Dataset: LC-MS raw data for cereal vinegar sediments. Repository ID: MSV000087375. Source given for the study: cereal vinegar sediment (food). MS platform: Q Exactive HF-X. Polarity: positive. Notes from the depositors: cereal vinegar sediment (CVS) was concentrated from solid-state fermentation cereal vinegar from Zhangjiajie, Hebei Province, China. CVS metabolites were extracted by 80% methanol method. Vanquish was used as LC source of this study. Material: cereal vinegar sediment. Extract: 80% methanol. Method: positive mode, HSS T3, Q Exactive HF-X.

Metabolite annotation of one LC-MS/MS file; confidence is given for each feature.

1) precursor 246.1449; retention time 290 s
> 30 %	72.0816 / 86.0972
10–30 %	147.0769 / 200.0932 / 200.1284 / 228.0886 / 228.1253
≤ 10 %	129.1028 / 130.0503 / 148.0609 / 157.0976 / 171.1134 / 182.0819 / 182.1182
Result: Ion C10H20N3O4+, likely [M+H]+ of C10H19N3O4; structure open.
Assigned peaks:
200.0932 C9H14NO4+ (loss of CH6N2)
182.0819 C9H12NO3+ (loss of CH8N2O)
171.1134 C8H15N2O2+ (loss of C2H5NO2)
157.0976 C7H13N2O2+ (loss of C3H7NO2)
148.0609 C5H10NO4+ (loss of C5H10N2)
147.0769 C5H11N2O3+ (loss of C5H9NO)
130.0503 C5H8NO3+ (loss of C5H12N2O)
129.1028 C6H13N2O+ (loss of C4H7NO3)
86.0972 C5H12N+ (loss of C5H8N2O4)
72.0816 C4H10N+ (loss of C6H10N2O4)
Ranked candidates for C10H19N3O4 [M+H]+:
0.20 Val-Gly-Ala, CC(NC(=O)CNC(=O)C(N)C(C)C)C(=O)O
0.80 not listed

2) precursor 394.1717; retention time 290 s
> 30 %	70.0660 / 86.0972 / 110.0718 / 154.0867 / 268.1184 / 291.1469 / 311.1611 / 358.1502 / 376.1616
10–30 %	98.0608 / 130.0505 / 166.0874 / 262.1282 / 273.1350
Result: Ion formula C16H28NO10+; adduct and structure open.
Assigned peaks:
376.1616 C16H26NO9+ (loss of H2O)
358.1502 C16H24NO8+ (loss of 2 H2O)
273.1350 C13H21O6+ (loss of C3H7NO4)
268.1184 C13H18NO5+ (loss of C3H10O5)
166.0874 C9H12NO2+
154.0867 C8H12NO2+
130.0505 C5H8NO3+
98.0608 C5H8NO+
86.0972 C5H12N+
70.0660 C4H8N+

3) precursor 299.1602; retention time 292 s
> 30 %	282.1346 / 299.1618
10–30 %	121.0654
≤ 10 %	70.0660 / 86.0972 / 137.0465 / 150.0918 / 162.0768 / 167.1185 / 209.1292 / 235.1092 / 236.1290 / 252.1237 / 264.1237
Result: Ion formula C14H23N2O5+; adduct and structure open.
Assigned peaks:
299.1618 C14H23N2O5+ (precursor)
282.1346 C14H20NO5+ (loss of NH3)
264.1237 C14H18NO4+ (loss of H2O + NH3)
252.1237 C13H18NO4+ (loss of CH5NO)
236.1290 C13H18NO3+ (loss of CH5NO2)
209.1292 C11H17N2O2+ (loss of C3H6O3)
167.1185 C9H15N2O+ (loss of C5H8O4)
162.0768 C6H12NO4+ (loss of C8H11NO)
121.0654 C8H9O+ (loss of C6H14N2O4)
70.0660 C4H8N+

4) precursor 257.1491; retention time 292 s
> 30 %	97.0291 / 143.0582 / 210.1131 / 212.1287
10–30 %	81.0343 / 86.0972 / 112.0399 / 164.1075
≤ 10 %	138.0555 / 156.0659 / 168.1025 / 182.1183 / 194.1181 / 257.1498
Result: Level 4: C12H20N2O4 | [M+H]+.
Assigned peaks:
257.1498 C12H21N2O4+ (precursor)
212.1287 C11H18NO3+ (loss of CH3NO)
210.1131 C11H16NO3+ (loss of CH5NO)
194.1181 C11H16NO2+ (loss of CH5NO2)
182.1183 C10H16NO2+ (loss of C2H5NO2)
168.1025 C9H14NO2+ (loss of C3H7NO2)
164.1075 C10H14NO+ (loss of C2H7NO3)
156.0659 C7H10NO3+ (loss of C5H11NO)
138.0555 C7H8NO2+ (loss of C5H13NO2)
112.0399 C5H6NO2+ (loss of C7H15NO2)
97.0291 C5H5O2+ (loss of C7H16N2O2)
86.0972 C5H12N+ (loss of C7H9NO4)
81.0343 C5H5O+ (loss of C7H16N2O3)

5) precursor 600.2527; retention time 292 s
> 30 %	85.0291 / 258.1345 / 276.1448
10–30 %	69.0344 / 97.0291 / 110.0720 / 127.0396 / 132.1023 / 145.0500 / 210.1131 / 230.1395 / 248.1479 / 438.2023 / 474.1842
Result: Ion formula C24H42NO16+; adduct and structure open.
Assigned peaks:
474.1842 C17H32NO14+ (loss of C7H10O2)
276.1448 C12H22NO6+
258.1345 C12H20NO5+
230.1395 C11H20NO4+
210.1131 C11H16NO3+
145.0500 C6H9O4+
132.1023 C6H14NO2+
127.0396 C6H7O3+
97.0291 C5H5O2+
85.0291 C4H5O2+
69.0344 C4H5O+

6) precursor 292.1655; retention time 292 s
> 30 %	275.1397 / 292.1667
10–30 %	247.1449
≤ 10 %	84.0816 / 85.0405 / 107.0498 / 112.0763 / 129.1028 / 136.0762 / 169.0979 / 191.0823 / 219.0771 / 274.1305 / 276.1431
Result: Ion formula C15H22N3O3+; adduct and structure open. Class: Carboxylic acids and derivatives.
Assigned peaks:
292.1667 C15H22N3O3+ (precursor)
275.1397 C15H19N2O3+ (loss of NH3)
247.1449 C14H19N2O2+ (loss of CH3NO)
136.0762 C8H10NO+ (loss of C7H12N2O2)
129.1028 C6H13N2O+ (loss of C9H9NO2)
85.0405 C3H5N2O+
84.0816 C5H10N+

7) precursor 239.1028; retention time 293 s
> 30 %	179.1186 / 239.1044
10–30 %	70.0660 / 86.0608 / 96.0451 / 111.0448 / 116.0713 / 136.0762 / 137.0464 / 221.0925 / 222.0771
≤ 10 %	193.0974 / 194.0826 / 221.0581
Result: Ion formula C11H15N2O4+; adduct and structure open. Class: Carboxylic acids and derivatives.
Assigned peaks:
239.1044 C11H15N2O4+ (precursor)
222.0771 C11H12NO4+ (loss of NH3)
221.0925 C11H13N2O3+ (loss of H2O)
194.0826 C10H12NO3+ (loss of CH3NO)
193.0974 C10H13N2O2+ (loss of CH2O2)
136.0762 C8H10NO+ (loss of C3H5NO3)
116.0713 C5H10NO2+ (loss of C6H5NO2)
111.0448 C6H7O2+ (loss of C5H8N2O2)
96.0451 C5H6NO+ (loss of C6H9NO3)
86.0608 C4H8NO+ (loss of C7H7NO3)
70.0660 C4H8N+ (loss of C7H7NO4)

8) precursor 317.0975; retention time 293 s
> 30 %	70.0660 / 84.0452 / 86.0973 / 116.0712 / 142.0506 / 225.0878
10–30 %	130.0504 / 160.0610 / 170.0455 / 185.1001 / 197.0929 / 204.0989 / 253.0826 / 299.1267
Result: Formula only (level 4): C12H16N2O8, [M+H]+.
Assigned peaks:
253.0826 C11H13N2O5+ (loss of CH2O2 + H2O)
225.0878 C10H13N2O4+ (loss of C2H4O4)
197.0929 C9H13N2O3+ (loss of C3H4O5)
170.0455 C7H8NO4+ (loss of C5H9NO4)
160.0610 C6H10NO4+ (loss of C6H7NO4)
142.0506 C6H8NO3+ (loss of C6H9NO5)
130.0504 C5H8NO3+ (loss of C7H9NO5)
116.0712 C5H10NO2+
86.0973 C5H12N+
84.0452 C4H6NO+
70.0660 C4H8N+

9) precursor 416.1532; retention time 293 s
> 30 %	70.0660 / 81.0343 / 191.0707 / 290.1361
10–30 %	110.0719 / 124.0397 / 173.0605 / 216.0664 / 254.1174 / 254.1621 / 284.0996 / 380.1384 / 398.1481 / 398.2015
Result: Ion formula C16H27NNaO10+; adduct and structure open. This ion alone may not settle the call.
Assigned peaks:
284.0996 C9H18NO9+ (loss of C7H9NaO)
216.0664 C12H10NO3+
191.0707 C11H11O3+
173.0605 C11H9O2+
124.0397 C6H6NO2+
81.0343 C5H5O+
70.0660 C4H8N+

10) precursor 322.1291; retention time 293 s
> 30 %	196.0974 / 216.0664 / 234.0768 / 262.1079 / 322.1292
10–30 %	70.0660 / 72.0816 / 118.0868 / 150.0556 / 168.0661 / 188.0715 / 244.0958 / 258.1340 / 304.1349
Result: Ion formula C16H20NO6+; adduct and structure open.
Assigned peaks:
322.1292 C16H20NO6+ (precursor)
262.1079 C14H16NO4+ (loss of C2H4O2)
244.0958 C11H16O6+•
234.0768 C12H12NO4+ (loss of C4H8O2)
216.0664 C12H10NO3+ (loss of C4H10O3)
196.0974 C10H14NO3+ (loss of C6H6O3)
188.0715 C11H10NO2+ (loss of C5H10O4)
168.0661 C8H10NO3+ (loss of C8H10O3)
150.0556 C8H8NO2+ (loss of C8H12O4)
118.0868 C5H12NO2+
72.0816 C4H10N+
70.0660 C4H8N+

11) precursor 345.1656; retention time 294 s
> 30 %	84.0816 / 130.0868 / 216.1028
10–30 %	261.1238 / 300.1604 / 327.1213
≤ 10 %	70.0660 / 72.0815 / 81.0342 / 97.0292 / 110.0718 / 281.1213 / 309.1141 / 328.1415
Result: Ion formula C15H25N2O7+; adduct and structure open. This ion alone may not settle the call.
Assigned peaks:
328.1415 C15H22NO7+ (loss of NH3)
261.1238 C14H17N2O3+ (loss of CH8O4)
216.1028 C13H14NO2+ (loss of C2H11NO5)
130.0868 C6H12NO2+
97.0292 C5H5O2+
84.0816 C5H10N+
81.0342 C5H5O+
72.0815 C4H10N+
70.0660 C4H8N+

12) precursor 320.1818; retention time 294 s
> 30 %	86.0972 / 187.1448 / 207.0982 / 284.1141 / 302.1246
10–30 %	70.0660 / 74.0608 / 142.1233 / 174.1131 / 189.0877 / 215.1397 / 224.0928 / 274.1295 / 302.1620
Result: Ion C13H26N3O6+, likely [M+H]+ of C13H25N3O6; structure open. Class: Polypeptides.
Assigned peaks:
274.1295 C12H20NO6+ (loss of CH6N2)
224.0928 C11H14NO4+ (loss of C2H12N2O2)
215.1397 C10H19N2O3+ (loss of C3H7NO3)
207.0982 C7H15N2O5+ (loss of C6H11NO)
189.0877 C7H13N2O4+ (loss of C6H13NO2)
187.1448 C9H19N2O2+ (loss of C4H7NO4)
174.1131 C8H16NO3+ (loss of C5H10N2O3)
142.1233 C8H16NO+ (loss of C5H10N2O5)
86.0972 C5H12N+
74.0608 C3H8NO+
70.0660 C4H8N+

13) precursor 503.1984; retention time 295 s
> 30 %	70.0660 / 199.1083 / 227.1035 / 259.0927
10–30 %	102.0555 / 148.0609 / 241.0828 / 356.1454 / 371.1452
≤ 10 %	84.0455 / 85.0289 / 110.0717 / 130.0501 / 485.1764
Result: Ion C20H31N4O11+, likely [M+H]+ of C20H30N4O11; structure open.
Assigned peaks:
371.1452 C16H23N2O8+ (loss of C4H8N2O3)
259.0927 C10H15N2O6+
241.0828 C10H13N2O5+
227.1035 C10H15N2O4+
199.1083 C9H15N2O3+
148.0609 C5H10NO4+
130.0501 C5H8NO3+
110.0717 C5H8N3+
102.0555 C4H8NO2+
85.0289 C4H5O2+
84.0455 C4H6NO+
70.0660 C4H8N+

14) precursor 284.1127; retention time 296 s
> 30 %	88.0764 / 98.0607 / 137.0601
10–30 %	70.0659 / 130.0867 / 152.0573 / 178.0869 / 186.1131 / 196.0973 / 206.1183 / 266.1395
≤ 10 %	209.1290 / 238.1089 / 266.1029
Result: Ion formula C13H18NO6+; adduct and structure open. Possibly an in-source product of 12.
Assigned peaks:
266.1029 C13H16NO5+ (loss of H2O)
238.1089 C12H16NO4+ (loss of CH2O2)
206.1183 C12H16NO2+ (loss of CH2O4)
196.0973 C10H14NO3+ (loss of C3H4O3)
186.1131 C9H16NO3+ (loss of C4H2O3)
178.0869 C10H12NO2+ (loss of C3H6O4)
137.0601 C8H9O2+ (loss of C5H9NO4)
130.0867 C6H12NO2+ (loss of C7H6O4)
98.0607 C5H8NO+ (loss of C8H10O5)
88.0764 C4H10NO+ (loss of C9H8O5)
70.0659 C4H8N+

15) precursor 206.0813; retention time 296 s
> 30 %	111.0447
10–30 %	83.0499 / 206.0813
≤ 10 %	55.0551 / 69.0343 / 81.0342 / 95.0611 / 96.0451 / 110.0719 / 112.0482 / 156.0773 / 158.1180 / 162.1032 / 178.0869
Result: Ion formula C11H12NO3+; adduct and structure open.
Assigned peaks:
206.0813 C11H12NO3+ (precursor)
111.0447 C6H7O2+ (loss of C5H5NO)
96.0451 C5H6NO+ (loss of C6H6O2)
83.0499 C5H7O+ (loss of C6H5NO2)

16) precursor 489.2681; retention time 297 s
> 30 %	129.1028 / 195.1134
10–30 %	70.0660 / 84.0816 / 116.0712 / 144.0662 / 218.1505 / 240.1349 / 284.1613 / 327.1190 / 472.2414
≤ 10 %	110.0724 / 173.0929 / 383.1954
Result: Ion C20H37N6O8+, likely [M+H]+ of C20H36N6O8; structure open. Class: Carboxylic acids and derivatives.
Assigned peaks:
472.2414 C20H34N5O8+ (loss of NH3)
284.1613 C13H22N3O4+
240.1349 C11H18N3O3+
218.1505 C9H20N3O3+
195.1134 C10H15N2O2+
173.0929 C7H13N2O3+
144.0662 C6H10NO3+
129.1028 C6H13N2O+
116.0712 C5H10NO2+
110.0724 C5H8N3+
84.0816 C5H10N+
70.0660 C4H8N+

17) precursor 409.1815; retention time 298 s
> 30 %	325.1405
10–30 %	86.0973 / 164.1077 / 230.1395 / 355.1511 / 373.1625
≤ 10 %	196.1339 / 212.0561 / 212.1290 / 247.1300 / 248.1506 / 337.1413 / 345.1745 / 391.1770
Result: Ion C16H29N2O10+, likely [M+H]+ of C16H28N2O10; structure open. Class: Carboxylic acids and derivatives.
Assigned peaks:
373.1625 C16H25N2O8+ (loss of 2 H2O)
355.1511 C16H23N2O7+ (loss of 3 H2O)
337.1413 C16H21N2O6+ (loss of H8O4)
325.1405 C15H21N2O6+ (loss of CH8O4)
248.1506 C11H22NO5+ (loss of C5H7NO5)
247.1300 C10H19N2O5+ (loss of C6H10O5)
230.1395 C11H20NO4+ (loss of C5H9NO6)
212.1290 C11H18NO3+ (loss of C5H11NO7)
212.0561 C9H10NO5+ (loss of C7H19NO5)
196.1339 C11H18NO2+
164.1077 C10H14NO+
86.0973 C5H12N+
Ranked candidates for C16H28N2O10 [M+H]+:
0.24 N-(1-deoxyfructos-1-yl)-isoleucyl-aspartate, CCC(C)C(NCC1(O)OCC(O)C(O)C1O)C(=O)NC(CC(=O)O)C(=O)O
0.04 CC(C)CC(NCC(=O)C(O)C(O)C(O)CO)C(=O)NC(CC(=O)O)C(=O)O (in silico)
0.72 not listed

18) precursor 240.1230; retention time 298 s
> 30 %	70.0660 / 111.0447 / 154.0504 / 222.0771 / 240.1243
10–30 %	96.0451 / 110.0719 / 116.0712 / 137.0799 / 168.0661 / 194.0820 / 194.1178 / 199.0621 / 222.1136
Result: Ion C12H18NO4+, likely [M+H]+ of C12H17NO4; structure open.
Assigned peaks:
240.1243 C12H18NO4+ (precursor)
222.1136 C12H16NO3+ (loss of H2O)
194.1178 C11H16NO2+ (loss of CH2O2)
194.0820 C10H12NO3+ (loss of C2H6O)
168.0661 C8H10NO3+ (loss of C4H8O)
154.0504 C7H8NO3+ (loss of C5H10O)
116.0712 C5H10NO2+ (loss of C7H8O2)
111.0447 C6H7O2+ (loss of C6H11NO2)
96.0451 C5H6NO+ (loss of C7H12O3)
70.0660 C4H8N+ (loss of C8H10O4)

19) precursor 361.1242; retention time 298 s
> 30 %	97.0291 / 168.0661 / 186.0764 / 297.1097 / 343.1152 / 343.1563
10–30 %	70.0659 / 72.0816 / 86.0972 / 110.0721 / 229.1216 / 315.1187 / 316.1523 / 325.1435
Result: Ion formula C14H21N2O9+; adduct and structure open.
Assigned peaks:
343.1152 C14H19N2O8+ (loss of H2O)
297.1097 C13H17N2O6+ (loss of CH2O2 + H2O)
186.0764 C8H12NO4+ (loss of C6H9NO5)
168.0661 C8H10NO3+ (loss of C6H11NO6)
97.0291 C5H5O2+
86.0972 C5H12N+
72.0816 C4H10N+
70.0659 C4H8N+

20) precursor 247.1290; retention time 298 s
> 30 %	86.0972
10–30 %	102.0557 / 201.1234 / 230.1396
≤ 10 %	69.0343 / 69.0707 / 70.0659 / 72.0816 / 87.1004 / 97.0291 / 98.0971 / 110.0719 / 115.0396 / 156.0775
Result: Ion formula C10H19N2O5+; adduct and structure open. Class: Carboxylic acids and derivatives.
Assigned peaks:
201.1234 C9H17N2O3+ (loss of CH2O2)
102.0557 C4H8NO2+ (loss of C6H11NO3)
86.0972 C5H12N+ (loss of C5H7NO5)
72.0816 C4H10N+ (loss of C6H9NO5)
